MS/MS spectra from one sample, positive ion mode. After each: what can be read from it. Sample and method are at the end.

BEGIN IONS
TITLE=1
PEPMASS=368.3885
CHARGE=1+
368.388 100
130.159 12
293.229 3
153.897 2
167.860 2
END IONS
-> Composition C24H50NO+; not identified further. Eluted at 211 s.
Chance of each structure for C24H49NO [M+H]+: N-octylhexadecanamide, CCCCCCCCCCCCCCCC(=O)NCCCCCCCC, p=14%; 14-methyl-N-octylpentadecanamide, CCCCCCCCNC(=O)CCCCCCCCCCCCC(C)C, p=6%; none of these, p=80%

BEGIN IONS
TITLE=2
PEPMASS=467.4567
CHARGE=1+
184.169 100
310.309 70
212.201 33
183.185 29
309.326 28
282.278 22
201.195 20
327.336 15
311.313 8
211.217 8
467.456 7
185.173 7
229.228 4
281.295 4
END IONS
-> Peaks explained: 310.309 C20H40NO+, 212.201 C13H26NO+, 184.169 C11H22NO+, 183.185 C11H23N2+. Likely formula C29H58N2O2 ([M+H]+, ion C29H59N2O2+). Eluted at 211 s.
Chance of each structure for C29H58N2O2 [M+H]+: N-[2-(nonanoylamino)ethyl]octadecanamide, CCCCCCCCCCCCCCCCCC(=O)NCCNC(=O)CCCCCCCC, p=39%; none of these, p=61%

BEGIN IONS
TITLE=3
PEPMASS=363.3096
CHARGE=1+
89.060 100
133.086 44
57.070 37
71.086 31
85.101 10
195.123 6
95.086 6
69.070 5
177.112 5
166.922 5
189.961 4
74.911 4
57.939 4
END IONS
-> C20H42O5, [M+H]+: 3,6,9,12-Tetraoxatetracosan-1-ol or an isomer (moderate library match). CCCCCCCCCCCCOCCOCCOCCOCCO Chain isomers are possible. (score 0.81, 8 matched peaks). Eluted at 189 s.

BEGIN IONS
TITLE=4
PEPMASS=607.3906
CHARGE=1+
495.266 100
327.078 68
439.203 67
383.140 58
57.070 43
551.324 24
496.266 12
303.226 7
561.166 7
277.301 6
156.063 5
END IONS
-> Assigned ions: 495.266 C30H40O4P+, 439.203 C26H32O4P+, 383.140 C22H24O4P+, 327.078 C18H16O4P+, 57.070 C4H9+. Likely formula C38H55O4P ([M+H]+, ion C38H56O4P+). Eluted at 212 s.
Chance of each structure for C38H55O4P [M+H]+: CC(C)(C)c1ccc(OP(=O)(Oc2ccc(C(C)(C)C)cc2C(C)(C)C)Oc2ccc(C(C)(C)C)cc2C(C)(C)C)cc1 (in silico), p=15%; (2-tert-butylphenyl) bis(2,4-ditert-butylphenyl) phosphate, CC(C)(C)c1ccc(OP(=O)(Oc2ccccc2C(C)(C)C)Oc2ccc(C(C)(C)C)cc2C(C)(C)C)c(C(C)(C)C)c1, p=14%; none of these, p=71%

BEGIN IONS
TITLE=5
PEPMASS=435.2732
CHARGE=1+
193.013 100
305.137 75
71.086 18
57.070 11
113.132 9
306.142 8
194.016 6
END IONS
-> Fragment formulas: 305.137 C17H21O5+, 193.013 C9H5O5+, 113.132 C8H17+, 71.086 C5H11+, 57.070 C4H9+. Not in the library, but it fragments like Dioctyl Phthalate (CCCCCCCCOC(=O)c1ccccc1C(=O)OCCCCCCCC) offset by +43.9898 = +CO2. So [M+H]+ of C25H38O6. The link is tentative. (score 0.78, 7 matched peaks). Eluted at 223 s.

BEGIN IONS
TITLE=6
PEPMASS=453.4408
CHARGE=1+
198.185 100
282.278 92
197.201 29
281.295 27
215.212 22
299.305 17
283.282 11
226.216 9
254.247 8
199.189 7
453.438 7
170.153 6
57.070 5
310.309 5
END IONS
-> Assigned ions: 282.278 C18H36NO+, 198.185 C12H24NO+, 197.201 C12H25N2+. Likely formula C28H56N2O2 ([M+H]+, ion C28H57N2O2+). Eluted at 198 s.
Chance of each structure for C28H56N2O2 [M+H]+: CCCCCCCCCCCCCCCC(=O)NCCNC(=O)CCCCCCCCC (in silico), p=21%; none of these, p=79%

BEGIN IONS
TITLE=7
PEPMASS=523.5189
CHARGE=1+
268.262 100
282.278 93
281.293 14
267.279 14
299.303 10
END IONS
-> Assigned ions: 282.278 C18H36NO+, 268.262 C17H34NO+. Likely formula C33H66N2O2 ([M+H]+, ion C33H67N2O2+). Likely class: Fatty Acyls. Eluted at 280 s.
Chance of each structure for C33H66N2O2 [M+H]+: N-[(hexadecanoylamino)methyl]hexadecanamide, CCCCCCCCCCCCCCCC(=O)NCNC(=O)CCCCCCCCCCCCCCC, p=11%; CCCCCCCCCCCCCCCC(=O)NCCNC(=O)CCCCCCCCCCCCCC (in silico), p=7%; N-[3-(pentadecanoylamino)propyl]pentadecanamide, CCCCCCCCCCCCCCC(=O)NCCCNC(=O)CCCCCCCCCCCCCC, p=4%; none of these, p=78%

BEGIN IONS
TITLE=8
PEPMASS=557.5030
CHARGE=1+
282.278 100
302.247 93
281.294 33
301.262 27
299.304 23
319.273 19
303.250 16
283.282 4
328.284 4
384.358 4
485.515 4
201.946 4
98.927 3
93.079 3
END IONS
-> Likely formula C36H64N2O2 ([M+H]+, ion C36H65N2O2+). Eluted at 218 s.

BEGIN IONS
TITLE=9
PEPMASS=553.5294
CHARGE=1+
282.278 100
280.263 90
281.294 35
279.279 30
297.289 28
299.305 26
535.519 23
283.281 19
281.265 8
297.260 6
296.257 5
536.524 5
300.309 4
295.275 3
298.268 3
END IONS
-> Peaks explained: 282.278 C18H36NO+, 280.263 C18H34NO+. Likely formula C34H68N2O3 ([M+H]+, ion C34H69N2O3+). Eluted at 203 s.

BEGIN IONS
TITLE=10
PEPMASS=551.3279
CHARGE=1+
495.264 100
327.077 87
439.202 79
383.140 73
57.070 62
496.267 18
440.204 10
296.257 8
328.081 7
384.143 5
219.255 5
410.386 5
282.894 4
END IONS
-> Composition C34H48O4P+; not identified further. Eluted at 246 s.

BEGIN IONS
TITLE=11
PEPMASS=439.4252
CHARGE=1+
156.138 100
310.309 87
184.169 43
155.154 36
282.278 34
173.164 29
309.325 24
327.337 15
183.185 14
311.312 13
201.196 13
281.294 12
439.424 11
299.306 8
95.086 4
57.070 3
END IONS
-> Assigned ions: 310.309 C20H40NO+, 156.138 C9H18NO+. Likely formula C27H54N2O2 ([M+H]+, ion C27H55N2O2+). Eluted at 191 s.

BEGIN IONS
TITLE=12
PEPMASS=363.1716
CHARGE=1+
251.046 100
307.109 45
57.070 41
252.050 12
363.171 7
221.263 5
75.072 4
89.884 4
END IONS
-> Fragments: 307.109 C16H20O4P+, 251.046 C12H12O4P+, 57.070 C4H9+. Likely formula C20H27O4P ([M+H]+, ion C20H28O4P+). Eluted at 291 s.
Chance of each structure for C20H27O4P [M+H]+: bis(4-tert-butylphenyl) hydrogen phosphate, CC(C)(C)c1ccc(OP(=O)(O)Oc2ccc(C(C)(C)C)cc2)cc1, p=46%; bis(2-tert-butylphenyl) hydrogen phosphate, CC(C)(C)c1ccccc1OP(=O)(O)Oc1ccccc1C(C)(C)C, p=5%; none of these, p=49%

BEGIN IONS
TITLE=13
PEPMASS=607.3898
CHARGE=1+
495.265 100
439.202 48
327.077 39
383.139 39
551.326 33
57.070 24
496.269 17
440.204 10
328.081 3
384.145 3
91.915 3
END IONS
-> Fragments: 551.326 C34H48O4P+, 495.265 C30H40O4P+, 439.202 C26H32O4P+, 383.139 C22H24O4P+, 327.077 C18H16O4P+, 57.070 C4H9+. Likely formula C38H55O4P ([M+H]+, ion C38H56O4P+). Eluted at 245 s.
Chance of each structure for C38H55O4P [M+H]+: CC(C)(C)c1ccc(OP(=O)(Oc2ccc(C(C)(C)C)cc2C(C)(C)C)Oc2ccc(C(C)(C)C)cc2C(C)(C)C)cc1 (in silico), p=15%; (2-tert-butylphenyl) bis(2,4-ditert-butylphenyl) phosphate, CC(C)(C)c1ccc(OP(=O)(Oc2ccccc2C(C)(C)C)Oc2ccc(C(C)(C)C)cc2C(C)(C)C)c(C(C)(C)C)c1, p=14%; none of these, p=71%

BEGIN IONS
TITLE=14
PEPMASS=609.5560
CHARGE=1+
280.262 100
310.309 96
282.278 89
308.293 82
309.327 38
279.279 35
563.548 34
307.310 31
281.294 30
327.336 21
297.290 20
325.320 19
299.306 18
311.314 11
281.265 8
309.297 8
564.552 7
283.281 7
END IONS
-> Fragment formulas: 310.309 C20H40NO+, 308.293 C20H38NO+, 282.278 C18H36NO+, 280.262 C18H34NO+. Ion formula probably C37H73N2O4+. Eluted at 237 s.

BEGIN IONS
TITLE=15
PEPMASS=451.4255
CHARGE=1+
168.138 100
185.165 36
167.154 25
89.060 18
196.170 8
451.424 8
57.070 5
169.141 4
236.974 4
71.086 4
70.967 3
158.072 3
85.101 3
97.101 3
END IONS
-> Main product ions: 185.165 C10H21N2O+, 168.138 C10H18NO+. Composition C28H55N2O2+; not identified further. Eluted at 194 s.

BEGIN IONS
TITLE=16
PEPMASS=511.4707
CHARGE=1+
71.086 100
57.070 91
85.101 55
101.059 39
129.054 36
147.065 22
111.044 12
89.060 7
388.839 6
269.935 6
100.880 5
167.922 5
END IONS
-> Composition C32H63O4+; not identified further. Eluted at 250 s.

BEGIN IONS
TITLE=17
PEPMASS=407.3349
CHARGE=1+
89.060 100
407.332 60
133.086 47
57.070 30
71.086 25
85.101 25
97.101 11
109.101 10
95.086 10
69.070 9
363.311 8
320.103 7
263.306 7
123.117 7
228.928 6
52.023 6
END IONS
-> Tentative: Laureth-5 (C22H46O6, [M+H]+), CCCCCCCCCCCCOCCOCCOCCOCCOCCO, or a close isomer. Chain isomers are possible. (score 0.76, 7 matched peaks). Eluted at 192 s.

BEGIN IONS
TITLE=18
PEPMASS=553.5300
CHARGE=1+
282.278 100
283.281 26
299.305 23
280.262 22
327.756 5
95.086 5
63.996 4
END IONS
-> Likely formula C34H68N2O3 ([M+H]+, ion C34H69N2O3+). Eluted at 249 s.

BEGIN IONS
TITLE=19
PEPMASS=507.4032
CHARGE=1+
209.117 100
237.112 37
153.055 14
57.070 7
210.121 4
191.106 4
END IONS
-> Composition C31H55O5+; not identified further. Eluted at 234 s.

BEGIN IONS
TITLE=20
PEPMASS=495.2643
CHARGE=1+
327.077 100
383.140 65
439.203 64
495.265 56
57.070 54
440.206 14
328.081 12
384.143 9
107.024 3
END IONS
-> Composition C30H40O4P+; not identified further. Likely class: Organic phosphoric acids and derivatives. Eluted at 245 s.

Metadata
Instrument: Q Exactive
This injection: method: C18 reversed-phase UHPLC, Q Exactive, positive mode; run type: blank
Title: SEED - Rat Cecum
Tags: SEED, CMI, rat, cecum
